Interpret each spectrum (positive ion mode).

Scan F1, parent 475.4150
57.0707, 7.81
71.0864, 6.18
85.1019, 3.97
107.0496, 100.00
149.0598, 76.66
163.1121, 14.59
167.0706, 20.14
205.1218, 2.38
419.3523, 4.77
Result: Ion formula C31H55O3+; adduct and structure open. Class: Fatty Acyls. Possibly formed in the source. Retention 40.1 min.
Annotated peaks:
57.0707: C4H9+
71.0864: C5H11+
107.0496: C7H7O+
149.0598: C9H9O2+
163.1121: C11H15O+
167.0706: C9H11O3+

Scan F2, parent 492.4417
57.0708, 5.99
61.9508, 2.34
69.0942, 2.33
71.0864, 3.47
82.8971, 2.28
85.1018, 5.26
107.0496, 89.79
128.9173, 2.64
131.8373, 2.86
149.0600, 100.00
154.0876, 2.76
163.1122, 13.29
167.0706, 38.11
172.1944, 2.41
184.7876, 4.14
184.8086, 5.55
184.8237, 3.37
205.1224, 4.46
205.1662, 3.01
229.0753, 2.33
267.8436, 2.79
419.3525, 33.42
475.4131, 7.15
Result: Likely formula C31H54O3 ([M+NH4]+, ion C31H58NO3+). Class: Fatty Acyls. Retention 39.8 min.
Ranked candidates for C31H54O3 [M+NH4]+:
octadecyl 3-(3-tert-butyl-4-hydroxyphenyl)propanoate, CCCCCCCCCCCCCCCCCCOC(=O)CCc1ccc(O)c(C(C)(C)C)c1 (0.62)
tetradecyl 3-(3,5-ditert-butyl-4-hydroxyphenyl)propanoate, CCCCCCCCCCCCCCOC(=O)CCc1cc(C(C)(C)C)c(O)c(C(C)(C)C)c1 (0.04)
none of these (0.34)
Annotated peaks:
57.0708: C4H9+
85.1018: C6H13+
107.0496: C7H7O+
149.0600: C9H9O2+
163.1122: C11H15O+
167.0706: C9H11O3+
205.1224: C13H17O2+

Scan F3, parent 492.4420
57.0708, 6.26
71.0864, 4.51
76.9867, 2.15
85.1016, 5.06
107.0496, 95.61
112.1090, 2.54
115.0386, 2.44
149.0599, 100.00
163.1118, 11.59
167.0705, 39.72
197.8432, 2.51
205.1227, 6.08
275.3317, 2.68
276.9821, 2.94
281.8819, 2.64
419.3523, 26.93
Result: Likely formula C31H54O3 ([M+NH4]+, ion C31H58NO3+). Class: Fatty Acyls. Retention 40.7 min.
Ranked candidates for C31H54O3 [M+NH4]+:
octadecyl 3-(3-tert-butyl-4-hydroxyphenyl)propanoate, CCCCCCCCCCCCCCCCCCOC(=O)CCc1ccc(O)c(C(C)(C)C)c1 (0.62)
tetradecyl 3-(3,5-ditert-butyl-4-hydroxyphenyl)propanoate, CCCCCCCCCCCCCCOC(=O)CCc1cc(C(C)(C)C)c(O)c(C(C)(C)C)c1 (0.04)
none of these (0.34)
Annotated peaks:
57.0708: C4H9+
71.0864: C5H11+
85.1016: C6H13+
107.0496: C7H7O+
149.0599: C9H9O2+
163.1118: C11H15O+
167.0705: C9H11O3+
205.1227: C13H17O2+

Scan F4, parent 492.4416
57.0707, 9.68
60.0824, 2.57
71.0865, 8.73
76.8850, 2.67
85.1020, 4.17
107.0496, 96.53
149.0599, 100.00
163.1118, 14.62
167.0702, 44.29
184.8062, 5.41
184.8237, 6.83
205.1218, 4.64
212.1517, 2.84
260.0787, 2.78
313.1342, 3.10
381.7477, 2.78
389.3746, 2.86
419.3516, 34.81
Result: Likely formula C31H54O3 ([M+NH4]+, ion C31H58NO3+). Class: Fatty Acyls. Retention 39.5 min.
Ranked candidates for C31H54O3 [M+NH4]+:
octadecyl 3-(3-tert-butyl-4-hydroxyphenyl)propanoate, CCCCCCCCCCCCCCCCCCOC(=O)CCc1ccc(O)c(C(C)(C)C)c1 (0.62)
tetradecyl 3-(3,5-ditert-butyl-4-hydroxyphenyl)propanoate, CCCCCCCCCCCCCCOC(=O)CCc1cc(C(C)(C)C)c(O)c(C(C)(C)C)c1 (0.04)
none of these (0.34)
Annotated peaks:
57.0707: C4H9+
71.0865: C5H11+
85.1020: C6H13+
107.0496: C7H7O+
149.0599: C9H9O2+
163.1118: C11H15O+
167.0702: C9H11O3+

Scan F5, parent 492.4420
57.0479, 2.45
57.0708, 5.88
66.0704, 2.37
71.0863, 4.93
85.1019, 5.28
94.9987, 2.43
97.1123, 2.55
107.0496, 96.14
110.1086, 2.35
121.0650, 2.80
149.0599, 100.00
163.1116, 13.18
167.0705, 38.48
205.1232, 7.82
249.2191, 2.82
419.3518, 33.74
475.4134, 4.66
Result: Likely formula C31H54O3 ([M+NH4]+, ion C31H58NO3+). Retention 40.8 min.
Ranked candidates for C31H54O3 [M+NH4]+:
octadecyl 3-(3-tert-butyl-4-hydroxyphenyl)propanoate, CCCCCCCCCCCCCCCCCCOC(=O)CCc1ccc(O)c(C(C)(C)C)c1 (0.62)
tetradecyl 3-(3,5-ditert-butyl-4-hydroxyphenyl)propanoate, CCCCCCCCCCCCCCOC(=O)CCc1cc(C(C)(C)C)c(O)c(C(C)(C)C)c1 (0.04)
none of these (0.34)
Annotated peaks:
57.0708: C4H9+
71.0863: C5H11+
85.1019: C6H13+
107.0496: C7H7O+
149.0599: C9H9O2+
163.1116: C11H15O+
167.0705: C9H11O3+
205.1232: C13H17O2+

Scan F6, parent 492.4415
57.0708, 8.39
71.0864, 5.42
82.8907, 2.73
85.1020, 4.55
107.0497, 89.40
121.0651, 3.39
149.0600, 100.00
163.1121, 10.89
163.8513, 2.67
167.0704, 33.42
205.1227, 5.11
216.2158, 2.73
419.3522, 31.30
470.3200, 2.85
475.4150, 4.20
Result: Likely formula C31H54O3 ([M+NH4]+, ion C31H58NO3+). Class: Fatty Acyls. Retention 40.5 min.
Ranked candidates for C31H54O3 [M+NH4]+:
octadecyl 3-(3-tert-butyl-4-hydroxyphenyl)propanoate, CCCCCCCCCCCCCCCCCCOC(=O)CCc1ccc(O)c(C(C)(C)C)c1 (0.62)
tetradecyl 3-(3,5-ditert-butyl-4-hydroxyphenyl)propanoate, CCCCCCCCCCCCCCOC(=O)CCc1cc(C(C)(C)C)c(O)c(C(C)(C)C)c1 (0.04)
none of these (0.34)
Annotated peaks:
57.0708: C4H9+
71.0864: C5H11+
85.1020: C6H13+
107.0497: C7H7O+
149.0600: C9H9O2+
163.1121: C11H15O+
167.0704: C9H11O3+
205.1227: C13H17O2+

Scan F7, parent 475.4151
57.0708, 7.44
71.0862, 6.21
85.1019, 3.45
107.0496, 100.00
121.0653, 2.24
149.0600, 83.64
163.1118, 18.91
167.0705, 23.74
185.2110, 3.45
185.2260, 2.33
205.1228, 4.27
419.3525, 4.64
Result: Ion formula C31H55O3+; adduct and structure open. Possibly formed in the source. Retention 39.7 min.
Annotated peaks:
57.0708: C4H9+
71.0862: C5H11+
107.0496: C7H7O+
149.0600: C9H9O2+
163.1118: C11H15O+
167.0705: C9H11O3+
205.1228: C13H17O2+

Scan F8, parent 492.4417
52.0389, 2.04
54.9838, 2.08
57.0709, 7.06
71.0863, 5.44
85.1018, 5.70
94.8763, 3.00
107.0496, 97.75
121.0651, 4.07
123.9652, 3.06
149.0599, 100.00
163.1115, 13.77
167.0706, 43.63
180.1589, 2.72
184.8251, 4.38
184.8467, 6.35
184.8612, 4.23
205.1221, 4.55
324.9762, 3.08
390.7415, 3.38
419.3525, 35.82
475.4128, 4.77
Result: Likely formula C31H54O3 ([M+NH4]+, ion C31H58NO3+). Class: Fatty Acyls. Retention 39.6 min.
Ranked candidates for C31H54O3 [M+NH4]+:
octadecyl 3-(3-tert-butyl-4-hydroxyphenyl)propanoate, CCCCCCCCCCCCCCCCCCOC(=O)CCc1ccc(O)c(C(C)(C)C)c1 (0.62)
tetradecyl 3-(3,5-ditert-butyl-4-hydroxyphenyl)propanoate, CCCCCCCCCCCCCCOC(=O)CCc1cc(C(C)(C)C)c(O)c(C(C)(C)C)c1 (0.04)
none of these (0.34)
Annotated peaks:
57.0709: C4H9+
71.0863: C5H11+
85.1018: C6H13+
107.0496: C7H7O+
121.0651: C8H9O+
149.0599: C9H9O2+
167.0706: C9H11O3+

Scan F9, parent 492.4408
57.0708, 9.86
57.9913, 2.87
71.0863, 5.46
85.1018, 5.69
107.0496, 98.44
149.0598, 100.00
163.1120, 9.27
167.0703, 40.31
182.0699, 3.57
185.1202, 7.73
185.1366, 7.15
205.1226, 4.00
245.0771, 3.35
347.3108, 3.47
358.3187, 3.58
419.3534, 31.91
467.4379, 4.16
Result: Likely formula C31H54O3 ([M+NH4]+, ion C31H58NO3+). Class: Fatty Acyls. Retention 40.2 min.
Ranked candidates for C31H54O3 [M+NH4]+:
octadecyl 3-(3-tert-butyl-4-hydroxyphenyl)propanoate, CCCCCCCCCCCCCCCCCCOC(=O)CCc1ccc(O)c(C(C)(C)C)c1 (0.62)
tetradecyl 3-(3,5-ditert-butyl-4-hydroxyphenyl)propanoate, CCCCCCCCCCCCCCOC(=O)CCc1cc(C(C)(C)C)c(O)c(C(C)(C)C)c1 (0.04)
none of these (0.34)
Annotated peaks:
57.0708: C4H9+
71.0863: C5H11+
85.1018: C6H13+
107.0496: C7H7O+
149.0598: C9H9O2+
163.1120: C11H15O+
167.0703: C9H11O3+
205.1226: C13H17O2+
419.3534: C27H47O3+ loss of C4H11N

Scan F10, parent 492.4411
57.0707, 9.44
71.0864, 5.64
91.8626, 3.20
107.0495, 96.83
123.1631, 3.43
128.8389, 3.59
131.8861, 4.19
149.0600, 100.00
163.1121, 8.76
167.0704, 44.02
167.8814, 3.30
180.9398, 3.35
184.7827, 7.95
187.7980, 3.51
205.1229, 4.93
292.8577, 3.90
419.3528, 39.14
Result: Likely formula C31H54O3 ([M+NH4]+, ion C31H58NO3+). Class: Fatty Acyls. Retention 40.0 min.
Ranked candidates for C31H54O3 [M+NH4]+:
octadecyl 3-(3-tert-butyl-4-hydroxyphenyl)propanoate, CCCCCCCCCCCCCCCCCCOC(=O)CCc1ccc(O)c(C(C)(C)C)c1 (0.62)
tetradecyl 3-(3,5-ditert-butyl-4-hydroxyphenyl)propanoate, CCCCCCCCCCCCCCOC(=O)CCc1cc(C(C)(C)C)c(O)c(C(C)(C)C)c1 (0.04)
none of these (0.34)
Annotated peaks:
57.0707: C4H9+
71.0864: C5H11+
107.0495: C7H7O+
149.0600: C9H9O2+
163.1121: C11H15O+
167.0704: C9H11O3+
205.1229: C13H17O2+
419.3528: C27H47O3+ loss of C4H11N

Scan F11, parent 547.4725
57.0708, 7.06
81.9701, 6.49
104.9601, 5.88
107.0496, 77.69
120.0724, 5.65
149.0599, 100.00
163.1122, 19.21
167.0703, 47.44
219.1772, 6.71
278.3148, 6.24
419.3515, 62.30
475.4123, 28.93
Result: Ion formula C35H63O4+; adduct and structure open. Class: Fatty Acyls. Retention 39.7 min.
Annotated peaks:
57.0708: C4H9+
107.0496: C7H7O+
149.0599: C9H9O2+
163.1122: C11H15O+
167.0703: C9H11O3+

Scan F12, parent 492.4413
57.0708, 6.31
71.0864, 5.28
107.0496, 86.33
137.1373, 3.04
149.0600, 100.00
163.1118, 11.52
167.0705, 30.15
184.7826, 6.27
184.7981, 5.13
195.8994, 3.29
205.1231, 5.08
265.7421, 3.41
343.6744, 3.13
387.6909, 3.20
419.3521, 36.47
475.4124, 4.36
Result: Likely formula C31H54O3 ([M+NH4]+, ion C31H58NO3+). Class: Fatty Acyls. Retention 40.3 min.
Ranked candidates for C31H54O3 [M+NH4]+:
octadecyl 3-(3-tert-butyl-4-hydroxyphenyl)propanoate, CCCCCCCCCCCCCCCCCCOC(=O)CCc1ccc(O)c(C(C)(C)C)c1 (0.62)
tetradecyl 3-(3,5-ditert-butyl-4-hydroxyphenyl)propanoate, CCCCCCCCCCCCCCOC(=O)CCc1cc(C(C)(C)C)c(O)c(C(C)(C)C)c1 (0.04)
none of these (0.34)
Annotated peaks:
57.0708: C4H9+
71.0864: C5H11+
107.0496: C7H7O+
149.0600: C9H9O2+
163.1118: C11H15O+
167.0705: C9H11O3+
205.1231: C13H17O2+

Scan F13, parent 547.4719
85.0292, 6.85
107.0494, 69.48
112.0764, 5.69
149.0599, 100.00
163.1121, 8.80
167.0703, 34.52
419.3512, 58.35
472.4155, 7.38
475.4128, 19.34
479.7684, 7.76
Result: Ion formula C35H63O4+; adduct and structure open. Class: Fatty Acyls. Retention 40.1 min.
Annotated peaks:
85.0292: C4H5O2+
107.0494: C7H7O+
149.0599: C9H9O2+
163.1121: C11H15O+
167.0703: C9H11O3+

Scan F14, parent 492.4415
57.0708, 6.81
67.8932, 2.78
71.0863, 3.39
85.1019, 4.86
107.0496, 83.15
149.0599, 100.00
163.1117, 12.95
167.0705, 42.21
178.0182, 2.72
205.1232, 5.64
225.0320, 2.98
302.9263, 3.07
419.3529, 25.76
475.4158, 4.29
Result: Likely formula C31H54O3 ([M+NH4]+, ion C31H58NO3+). Class: Fatty Acyls. Retention 39.9 min.
Ranked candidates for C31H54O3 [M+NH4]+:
octadecyl 3-(3-tert-butyl-4-hydroxyphenyl)propanoate, CCCCCCCCCCCCCCCCCCOC(=O)CCc1ccc(O)c(C(C)(C)C)c1 (0.62)
tetradecyl 3-(3,5-ditert-butyl-4-hydroxyphenyl)propanoate, CCCCCCCCCCCCCCOC(=O)CCc1cc(C(C)(C)C)c(O)c(C(C)(C)C)c1 (0.04)
none of these (0.34)
Annotated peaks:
57.0708: C4H9+
85.1019: C6H13+
107.0496: C7H7O+
149.0599: C9H9O2+
163.1117: C11H15O+
167.0705: C9H11O3+
205.1232: C13H17O2+
419.3529: C27H47O3+ loss of C4H11N
475.4158: C31H55O3+ loss of NH3

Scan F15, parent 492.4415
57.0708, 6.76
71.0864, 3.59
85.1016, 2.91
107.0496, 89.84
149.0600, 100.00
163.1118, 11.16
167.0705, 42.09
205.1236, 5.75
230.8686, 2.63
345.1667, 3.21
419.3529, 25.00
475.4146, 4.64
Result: Likely formula C31H54O3 ([M+NH4]+, ion C31H58NO3+). Class: Fatty Acyls. Retention 40.4 min.
Ranked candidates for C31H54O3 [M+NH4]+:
octadecyl 3-(3-tert-butyl-4-hydroxyphenyl)propanoate, CCCCCCCCCCCCCCCCCCOC(=O)CCc1ccc(O)c(C(C)(C)C)c1 (0.62)
tetradecyl 3-(3,5-ditert-butyl-4-hydroxyphenyl)propanoate, CCCCCCCCCCCCCCOC(=O)CCc1cc(C(C)(C)C)c(O)c(C(C)(C)C)c1 (0.04)
none of these (0.34)
Annotated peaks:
57.0708: C4H9+
107.0496: C7H7O+
149.0600: C9H9O2+
163.1118: C11H15O+
167.0705: C9H11O3+
205.1236: C13H17O2+
419.3529: C27H47O3+ loss of C4H11N

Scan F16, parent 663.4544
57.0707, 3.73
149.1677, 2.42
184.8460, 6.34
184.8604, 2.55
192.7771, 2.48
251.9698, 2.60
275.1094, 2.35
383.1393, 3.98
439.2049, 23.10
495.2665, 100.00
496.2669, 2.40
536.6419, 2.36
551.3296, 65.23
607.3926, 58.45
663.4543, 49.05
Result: C42H63O4P, seen as [M+H]+. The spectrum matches Tris(2,4-di-tert-butylphenyl)phosphate, CC(C)(C)c1ccc(OP(=O)(Oc2ccc(C(C)(C)C)cc2C(C)(C)C)Oc2ccc(C(C)(C)C)cc2C(C)(C)C)c(C(C)(C)C)c1 (MSI level 2). A positional isomer or stereoisomer could give the same spectrum. Belongs to Organic acids and derivatives > Organic phosphoric acids and derivatives. Retention 40.2 min.
Annotated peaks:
439.2049: C26H32O4P+
551.3296: C34H48O4P+
607.3926: C38H56O4P+ loss of C4H8
663.4543: C42H64O4P+ (precursor)

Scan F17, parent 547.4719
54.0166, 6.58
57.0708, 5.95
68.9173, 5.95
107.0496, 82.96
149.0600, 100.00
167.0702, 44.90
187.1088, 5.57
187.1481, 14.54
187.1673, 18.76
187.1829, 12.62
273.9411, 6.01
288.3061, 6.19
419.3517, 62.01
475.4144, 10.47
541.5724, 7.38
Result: No annotation. Retention 40.7 min.

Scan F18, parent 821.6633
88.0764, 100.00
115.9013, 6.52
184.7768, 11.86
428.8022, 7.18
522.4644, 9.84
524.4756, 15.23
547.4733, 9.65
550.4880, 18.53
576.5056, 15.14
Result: Not annotated. Retention 40.2 min.

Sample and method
Sample origin: Halapricum desulfurican
Mass spectrometer: Q Exactive
Strain: HSR12-1
Material: archaeal cells, intact polar lipids
Study: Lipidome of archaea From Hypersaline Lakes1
